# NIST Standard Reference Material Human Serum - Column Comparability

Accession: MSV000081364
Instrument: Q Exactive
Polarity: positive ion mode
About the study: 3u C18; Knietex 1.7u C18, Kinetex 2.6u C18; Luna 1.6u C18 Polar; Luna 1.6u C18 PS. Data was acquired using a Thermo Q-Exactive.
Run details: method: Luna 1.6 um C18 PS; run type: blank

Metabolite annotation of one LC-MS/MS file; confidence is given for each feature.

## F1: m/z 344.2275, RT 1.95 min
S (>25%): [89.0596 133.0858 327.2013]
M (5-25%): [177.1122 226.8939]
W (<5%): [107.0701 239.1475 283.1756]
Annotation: Peaks explained: 327.2013 C14H31O8+, 177.1122 C8H17O4+, 133.0858 C6H13O3+, 107.0701 C4H11O3+, 89.0596 C4H9O2+. [M+NH4]+ of C14H30O8: heptaethylene glycol, OCCOCCOCCOCCOCCOCCOCCO, or an isomer much like it.
Ranked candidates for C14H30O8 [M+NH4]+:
- heptaethylene glycol, OCCOCCOCCOCCOCCOCCOCCO (48%)
- other (52%)

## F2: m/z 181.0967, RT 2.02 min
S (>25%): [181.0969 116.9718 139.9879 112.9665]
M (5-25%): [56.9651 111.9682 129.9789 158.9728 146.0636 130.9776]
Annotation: Unknown.

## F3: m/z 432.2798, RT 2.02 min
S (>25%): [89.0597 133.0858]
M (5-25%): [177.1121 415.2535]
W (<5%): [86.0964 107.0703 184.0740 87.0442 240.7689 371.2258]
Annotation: Peaks explained: 177.1121 C8H17O4+, 133.0858 C6H13O3+, 89.0597 C4H9O2+. [M+NH4]+ of C18H38O10: Nonaethylene glycol, OCCOCCOCCOCCOCCOCCOCCOCCOCCO, or an isomer much like it.
Ranked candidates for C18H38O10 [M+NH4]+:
- Nonaethylene glycol, OCCOCCOCCOCCOCCOCCOCCOCCOCCO (44%)
- other (56%)

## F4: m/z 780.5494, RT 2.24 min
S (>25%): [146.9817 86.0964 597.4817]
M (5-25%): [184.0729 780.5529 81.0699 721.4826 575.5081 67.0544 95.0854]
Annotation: Fragments: 146.9817 C2H5NaO4P+, 86.0964 C5H12N+, 81.0699 C6H9+, 67.0544 C5H7+. Ion C42H80NNaO8P+, likely [M+Na]+ of C42H80NO8P; structure open. Likely class: Glycerophospholipids.

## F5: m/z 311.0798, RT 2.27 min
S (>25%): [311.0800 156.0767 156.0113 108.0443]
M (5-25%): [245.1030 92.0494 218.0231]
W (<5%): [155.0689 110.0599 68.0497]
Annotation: Fragment formulas: 156.0767 C6H10N3O2+, 156.0113 C6H6NO2S+, 108.0443 C6H6NO+. [M+H]+, C12H14N4O4S, COc1cc(NS(=O)(=O)c2ccc(N)cc2)nc(OC)n1, Sulfadimethoxine [level 2]
